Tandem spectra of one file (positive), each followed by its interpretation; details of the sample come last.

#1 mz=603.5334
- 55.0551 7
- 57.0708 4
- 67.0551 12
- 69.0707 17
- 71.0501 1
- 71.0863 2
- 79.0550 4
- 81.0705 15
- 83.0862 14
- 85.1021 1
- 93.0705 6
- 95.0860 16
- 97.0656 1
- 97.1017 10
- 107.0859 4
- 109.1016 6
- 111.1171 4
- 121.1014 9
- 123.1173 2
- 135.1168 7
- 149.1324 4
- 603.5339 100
Ion C39H71O4+, likely [M+H-H2O]+ of C39H72O5; structure open. Confidence 0.95. RT = 1683 s.
Fragment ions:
55.0551: C4H7+
57.0708: C4H9+
67.0551: C5H7+
69.0707: C5H9+
71.0863: C5H11+
79.0550: C6H7+
81.0705: C6H9+
83.0862: C6H11+
93.0705: C7H9+
95.0860: C7H11+
97.0656: C6H9O+
97.1017: C7H13+
107.0859: C8H11+
109.1016: C8H13+
111.1171: C8H15+
121.1014: C9H13+
123.1173: C9H15+
135.1168: C10H15+
149.1324: C11H17+
603.5339: C39H71O4+ (precursor)

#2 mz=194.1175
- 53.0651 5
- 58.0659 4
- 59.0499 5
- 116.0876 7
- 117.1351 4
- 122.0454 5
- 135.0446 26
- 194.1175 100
Ion C11H16NO2+, likely [M+H]+ of C11H15NO2; structure open. Confidence 0.95. RT = 1686 s.
Ranked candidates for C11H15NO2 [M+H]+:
1,3-Benzodioxolylbutanamine, CCC(N)Cc1ccc2c(c1)OCO2, p=0.13
CNC(C)Cc1cccc(C(=O)O)c1 (in silico), p=0.05
none of these, p=0.82
Fragment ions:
58.0659: C3H8N+
59.0499: C3H7O+
135.0446: C8H7O2+
194.1175: C11H16NO2+ (precursor)

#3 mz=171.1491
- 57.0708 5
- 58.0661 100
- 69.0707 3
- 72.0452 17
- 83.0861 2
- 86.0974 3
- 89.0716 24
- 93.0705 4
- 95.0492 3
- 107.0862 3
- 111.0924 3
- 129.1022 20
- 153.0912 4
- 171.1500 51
The ion is C9H19N2O+. Confidence 1.00. RT = 1685 s.
Ranked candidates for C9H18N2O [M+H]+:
3-Cyclohexyl-1,1-dimethylurea, CN(C)C(=O)NC1CCCCC1, p=0.11
none of these, p=0.89
Fragment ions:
57.0708: C4H9+
58.0661: C3H8N+
72.0452: C3H6NO+
89.0716: C3H9N2O+
93.0705: C7H9+
129.1022: C6H13N2O+
171.1500: C9H19N2O+ (precursor)

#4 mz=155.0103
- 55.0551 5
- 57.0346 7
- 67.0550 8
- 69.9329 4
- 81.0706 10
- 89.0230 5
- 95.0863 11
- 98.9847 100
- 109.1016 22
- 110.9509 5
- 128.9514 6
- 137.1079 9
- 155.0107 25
The ion is C3H8O5P+. Possibly formed in the source. Confidence 0.99. RT = 1688 s.
Fragment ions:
57.0346: C3H5O+
98.9847: H4O4P+
155.0107: C3H8O5P+ (precursor)

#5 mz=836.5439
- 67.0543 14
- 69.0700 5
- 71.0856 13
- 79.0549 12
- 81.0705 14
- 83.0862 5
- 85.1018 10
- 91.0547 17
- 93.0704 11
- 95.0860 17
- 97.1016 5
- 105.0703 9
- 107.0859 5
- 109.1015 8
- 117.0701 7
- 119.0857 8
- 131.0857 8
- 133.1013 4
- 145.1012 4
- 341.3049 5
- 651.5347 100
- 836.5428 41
Fragments are those of a phosphatidylserine. Mass fits PS 40:6, C46H78NO10P, as [M+H]+. RT = 1693 s.
Fragment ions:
67.0543: C5H7+
69.0700: C5H9+
71.0856: C5H11+
79.0549: C6H7+
81.0705: C6H9+
83.0862: C6H11+
85.1018: C6H13+
91.0547: C7H7+
93.0704: C7H9+
95.0860: C7H11+
97.1016: C7H13+
105.0703: C8H9+
107.0859: C8H11+
109.1015: C8H13+
117.0701: C9H9+
119.0857: C9H11+
131.0857: C10H11+
133.1013: C10H13+
145.1012: C11H13+
836.5428: C46H79NO10P+ (precursor)

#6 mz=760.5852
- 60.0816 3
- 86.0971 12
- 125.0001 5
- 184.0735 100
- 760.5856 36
Lipid: PC 34:1 (C42H82NO8P, [M+H]+). Only the total of carbons and double bonds is known. RT = 1690 s.
Fragment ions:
86.0971: C5H12N+
125.0001: C2H6O4P+
760.5856: C42H83NO8P+ (precursor)

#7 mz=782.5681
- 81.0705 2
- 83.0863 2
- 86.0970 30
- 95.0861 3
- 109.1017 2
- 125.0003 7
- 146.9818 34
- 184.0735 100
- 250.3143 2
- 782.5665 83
The ion is C42H82NNaO8P+. Likely class: Glycerophospholipids. Confidence 0.95. RT = 1692 s.
Fragment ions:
86.0970: C5H12N+
146.9818: C2H5NaO4P+
782.5665: C42H82NNaO8P+ (precursor)

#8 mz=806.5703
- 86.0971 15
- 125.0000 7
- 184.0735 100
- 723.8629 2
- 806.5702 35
[M+H]+ of PC 38:6, C46H80NO8P (rule-based lipid annotation). Sum composition; the individual chains are not resolved. RT = 1692 s.
Fragment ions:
86.0971: C5H12N+
125.0000: C2H6O4P+
806.5702: C46H81NO8P+ (precursor)

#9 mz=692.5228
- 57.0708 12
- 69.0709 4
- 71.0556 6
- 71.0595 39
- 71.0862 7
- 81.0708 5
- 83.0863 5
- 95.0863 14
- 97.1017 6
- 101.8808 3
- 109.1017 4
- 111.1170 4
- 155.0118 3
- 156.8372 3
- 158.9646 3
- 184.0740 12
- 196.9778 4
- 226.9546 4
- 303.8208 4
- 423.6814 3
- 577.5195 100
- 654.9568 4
The ion is C37H75NO8P+. Likely class: Glycerophospholipids. Confidence 1.00. RT = 1683 s.
Fragment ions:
57.0708: C4H9+
69.0709: C5H9+
71.0862: C5H11+
81.0708: C6H9+
83.0863: C6H11+
95.0863: C7H11+
97.1017: C7H13+
109.1017: C8H13+
111.1170: C8H15+

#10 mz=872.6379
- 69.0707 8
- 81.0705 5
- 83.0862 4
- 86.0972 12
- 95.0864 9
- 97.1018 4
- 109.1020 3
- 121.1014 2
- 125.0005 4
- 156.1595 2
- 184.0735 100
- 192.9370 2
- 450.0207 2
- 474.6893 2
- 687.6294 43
Lipid: PS 42:2 (C48H90NO10P, [M+H]+). RT = 1684 s.
Fragment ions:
69.0707: C5H9+
81.0705: C6H9+
83.0862: C6H11+
95.0864: C7H11+
97.1018: C7H13+
687.6294: C45H83O4+

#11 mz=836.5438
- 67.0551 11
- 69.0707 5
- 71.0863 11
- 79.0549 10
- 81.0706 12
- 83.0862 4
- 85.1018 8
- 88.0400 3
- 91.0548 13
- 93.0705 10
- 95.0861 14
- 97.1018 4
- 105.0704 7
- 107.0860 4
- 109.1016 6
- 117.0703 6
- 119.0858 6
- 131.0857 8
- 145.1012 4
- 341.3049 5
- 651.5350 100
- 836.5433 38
phosphatidylserine; PS 40:6; C46H78NO10P; [M+H]+. RT = 1682 s.
Fragment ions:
67.0551: C5H7+
69.0707: C5H9+
71.0863: C5H11+
79.0549: C6H7+
81.0706: C6H9+
83.0862: C6H11+
85.1018: C6H13+
91.0548: C7H7+
93.0705: C7H9+
95.0861: C7H11+
97.1018: C7H13+
105.0704: C8H9+
109.1016: C8H13+
117.0703: C9H9+
119.0858: C9H11+
131.0857: C10H11+
145.1012: C11H13+
836.5433: C46H79NO10P+ (precursor)

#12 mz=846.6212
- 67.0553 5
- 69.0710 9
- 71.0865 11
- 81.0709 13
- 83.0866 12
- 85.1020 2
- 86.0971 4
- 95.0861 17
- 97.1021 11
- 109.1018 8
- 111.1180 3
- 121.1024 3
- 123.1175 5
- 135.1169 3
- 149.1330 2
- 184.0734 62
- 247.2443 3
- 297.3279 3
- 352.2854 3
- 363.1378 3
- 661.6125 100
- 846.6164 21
Fragments are those of a phosphatidylserine. Mass fits PS 40:1, C46H88NO10P, as [M+H]+. RT = 1685 s.
Fragment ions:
67.0553: C5H7+
69.0710: C5H9+
71.0865: C5H11+
81.0709: C6H9+
83.0866: C6H11+
95.0861: C7H11+
97.1021: C7H13+
109.1018: C8H13+
123.1175: C9H15+
846.6164: C46H89NO10P+ (precursor)

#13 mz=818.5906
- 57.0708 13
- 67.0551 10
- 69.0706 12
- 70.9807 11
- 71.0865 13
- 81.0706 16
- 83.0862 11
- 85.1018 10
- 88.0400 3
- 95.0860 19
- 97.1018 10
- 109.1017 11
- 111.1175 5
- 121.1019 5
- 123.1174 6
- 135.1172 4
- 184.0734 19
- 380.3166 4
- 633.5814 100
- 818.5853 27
Lipid: PS 38:1 (C44H84NO10P, [M+H]+). RT = 1695 s.
Fragment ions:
57.0708: C4H9+
67.0551: C5H7+
69.0706: C5H9+
71.0865: C5H11+
81.0706: C6H9+
83.0862: C6H11+
85.1018: C6H13+
95.0860: C7H11+
97.1018: C7H13+
109.1017: C8H13+
111.1175: C8H15+
121.1019: C9H13+
123.1174: C9H15+
135.1172: C10H15+
380.3166: C23H42NO3+
818.5853: C44H85NO10P+ (precursor)

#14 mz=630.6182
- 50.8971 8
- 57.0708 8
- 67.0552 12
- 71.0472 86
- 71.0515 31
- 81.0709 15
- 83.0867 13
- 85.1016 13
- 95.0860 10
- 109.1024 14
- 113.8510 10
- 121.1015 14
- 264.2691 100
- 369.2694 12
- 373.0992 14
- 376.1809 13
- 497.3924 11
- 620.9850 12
Cer 18:1;O2/24:1, C42H81NO3, [M+H-H2O]+; ceramide by its class-specific fragments. RT = 1682 s.
Fragment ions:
57.0708: C4H9+
67.0552: C5H7+
81.0709: C6H9+
83.0867: C6H11+
85.1016: C6H13+
95.0860: C7H11+
109.1024: C8H13+
121.1015: C9H13+
264.2691: C18H34N+

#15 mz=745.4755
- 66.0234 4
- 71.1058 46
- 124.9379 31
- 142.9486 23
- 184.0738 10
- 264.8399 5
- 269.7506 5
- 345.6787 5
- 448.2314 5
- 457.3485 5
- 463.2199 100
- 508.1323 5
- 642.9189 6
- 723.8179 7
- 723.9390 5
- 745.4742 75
Unassigned. RT = 1687 s

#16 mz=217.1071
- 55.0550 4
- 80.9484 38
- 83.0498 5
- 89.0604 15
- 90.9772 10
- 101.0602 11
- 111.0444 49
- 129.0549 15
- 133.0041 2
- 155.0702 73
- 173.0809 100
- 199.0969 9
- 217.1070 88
The ion is C10H17O5+. Confidence 0.95. RT = 1693 s.
Fragment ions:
83.0498: C5H7O+
89.0604: C4H9O2+
101.0602: C5H9O2+
111.0444: C6H7O2+
129.0549: C6H9O3+
155.0702: C8H11O3+
173.0809: C8H13O4+
199.0969: C10H15O4+
217.1070: C10H17O5+ (precursor)

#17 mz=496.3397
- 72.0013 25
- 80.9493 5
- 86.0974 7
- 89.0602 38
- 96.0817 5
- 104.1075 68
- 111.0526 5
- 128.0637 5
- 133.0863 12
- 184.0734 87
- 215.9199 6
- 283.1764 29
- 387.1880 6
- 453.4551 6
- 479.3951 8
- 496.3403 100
Level 3: LPC 16:0 | C24H50NO7P | [M+H]+. RT = 1686 s.
Fragment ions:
86.0974: C5H12N+
96.0817: C6H10N+
104.1075: C5H14NO+
496.3403: C24H51NO7P+ (precursor)

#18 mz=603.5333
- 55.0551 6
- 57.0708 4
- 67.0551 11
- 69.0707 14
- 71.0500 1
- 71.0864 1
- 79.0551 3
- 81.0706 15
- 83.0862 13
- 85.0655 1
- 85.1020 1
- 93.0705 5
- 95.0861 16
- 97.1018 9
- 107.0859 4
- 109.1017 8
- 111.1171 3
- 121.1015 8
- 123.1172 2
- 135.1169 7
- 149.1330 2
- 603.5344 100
Ion C39H71O4+, likely [M+H-H2O]+ of C39H72O5; structure open. Likely class: Glycerolipids. Confidence 0.95. RT = 1695 s.
Fragment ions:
55.0551: C4H7+
57.0708: C4H9+
67.0551: C5H7+
69.0707: C5H9+
71.0500: C4H7O+
71.0864: C5H11+
79.0551: C6H7+
81.0706: C6H9+
83.0862: C6H11+
85.0655: C5H9O+
85.1020: C6H13+
93.0705: C7H9+
95.0861: C7H11+
97.1018: C7H13+
107.0859: C8H11+
109.1017: C8H13+
111.1171: C8H15+
121.1015: C9H13+
123.1172: C9H15+
135.1169: C10H15+
149.1330: C11H17+
603.5344: C39H71O4+ (precursor)

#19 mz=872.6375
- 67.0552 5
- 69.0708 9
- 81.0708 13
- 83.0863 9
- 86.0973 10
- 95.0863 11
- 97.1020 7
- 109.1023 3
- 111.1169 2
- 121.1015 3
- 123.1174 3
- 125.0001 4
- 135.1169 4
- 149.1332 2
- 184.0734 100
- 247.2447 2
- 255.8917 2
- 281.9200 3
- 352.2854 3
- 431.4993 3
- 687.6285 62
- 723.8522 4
PS 42:2, C48H90NO10P, [M+H]+; phosphatidylserine by its class-specific fragments. RT = 1696 s.
Fragment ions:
67.0552: C5H7+
69.0708: C5H9+
81.0708: C6H9+
83.0863: C6H11+
95.0863: C7H11+
97.1020: C7H13+
687.6285: C45H83O4+

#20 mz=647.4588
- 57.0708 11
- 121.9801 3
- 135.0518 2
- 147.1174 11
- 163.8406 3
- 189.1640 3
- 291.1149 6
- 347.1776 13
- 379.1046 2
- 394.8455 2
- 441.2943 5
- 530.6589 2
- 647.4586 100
Ion C42H64O3P+, likely [M+H]+ of C42H63O3P; structure open. Confidence 0.95. RT = 1683 s.
Ranked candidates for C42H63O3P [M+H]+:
Irgafos 168, CC(C)(C)c1ccc(OP(Oc2ccc(C(C)(C)C)cc2C(C)(C)C)Oc2ccc(C(C)(C)C)cc2C(C)(C)C)c(C(C)(C)C)c1, p=0.30
tris(3,5-ditert-butylphenyl) phosphite, CC(C)(C)c1cc(OP(Oc2cc(C(C)(C)C)cc(C(C)(C)C)c2)Oc2cc(C(C)(C)C)cc(C(C)(C)C)c2)cc(C(C)(C)C)c1, p=0.05
none of these, p=0.65
Fragment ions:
57.0708: C4H9+
147.1174: C11H15+
189.1640: C14H21+
291.1149: C16H20O3P+
347.1776: C20H28O3P+
647.4586: C42H64O3P+ (precursor)

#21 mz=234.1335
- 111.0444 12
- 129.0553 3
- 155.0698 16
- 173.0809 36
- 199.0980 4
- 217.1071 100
The ion is C10H20NO5+. Confidence 1.00. RT = 1695 s.
Fragment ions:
111.0444: C6H7O2+
173.0809: C8H13O4+
217.1071: C10H17O5+

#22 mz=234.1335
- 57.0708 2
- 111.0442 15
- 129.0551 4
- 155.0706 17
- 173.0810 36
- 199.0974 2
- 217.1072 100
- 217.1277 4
The ion is C10H20NO5+. Confidence 1.00. RT = 1684 s.
Fragment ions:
111.0442: C6H7O2+
155.0706: C8H11O3+
173.0810: C8H13O4+
217.1072: C10H17O5+

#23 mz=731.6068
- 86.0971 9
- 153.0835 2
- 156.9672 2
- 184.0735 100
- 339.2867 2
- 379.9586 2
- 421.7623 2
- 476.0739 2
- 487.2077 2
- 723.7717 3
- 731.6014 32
sphingomyelin; SM 36:1;O2; C41H83N2O6P; [M+H]+. RT = 1687 s.
Fragment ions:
86.0971: C5H12N+
731.6014: C41H84N2O6P+ (precursor)

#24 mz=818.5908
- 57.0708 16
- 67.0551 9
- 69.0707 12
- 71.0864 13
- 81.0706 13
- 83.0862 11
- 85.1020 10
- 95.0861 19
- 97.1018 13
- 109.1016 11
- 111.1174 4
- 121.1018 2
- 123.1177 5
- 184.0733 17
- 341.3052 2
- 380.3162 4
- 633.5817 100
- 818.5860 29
Fragments are those of a phosphatidylserine. Mass fits PS 38:1, C44H84NO10P, as [M+H]+. Only the total of carbons and double bonds is known. RT = 1684 s.
Fragment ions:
57.0708: C4H9+
67.0551: C5H7+
69.0707: C5H9+
71.0864: C5H11+
81.0706: C6H9+
83.0862: C6H11+
85.1020: C6H13+
95.0861: C7H11+
97.1018: C7H13+
109.1016: C8H13+
111.1174: C8H15+
123.1177: C9H15+
633.5817: C41H77O4+
818.5860: C44H85NO10P+ (precursor)

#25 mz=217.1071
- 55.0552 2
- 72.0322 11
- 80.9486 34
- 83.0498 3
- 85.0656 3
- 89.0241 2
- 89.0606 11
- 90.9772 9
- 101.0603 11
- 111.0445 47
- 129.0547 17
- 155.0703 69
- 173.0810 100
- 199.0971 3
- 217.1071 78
The ion is C10H17O5+. Confidence 0.95. RT = 1681 s.
Fragment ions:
89.0606: C4H9O2+
101.0603: C5H9O2+
111.0445: C6H7O2+
129.0547: C6H9O3+
155.0703: C8H11O3+
173.0810: C8H13O4+
217.1071: C10H17O5+ (precursor)

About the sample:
Species: Mus musculus
Acquired on: Q Exactive
Study design: LC-MS/MS data from mouse whole brain lipid extracts and lipid standard mixes were acquired to support FDR-controlled metabolite annotation for imaging mass spectrometry. The runs differ mainly in collision energy and sample type (brain extract vs standard mix).
Run details: material: whole brain; extract: chloroform lipid extract, 3x diluted; genotype: wild type; method: reverse phase LC, Q Exactive, positive mode
Project: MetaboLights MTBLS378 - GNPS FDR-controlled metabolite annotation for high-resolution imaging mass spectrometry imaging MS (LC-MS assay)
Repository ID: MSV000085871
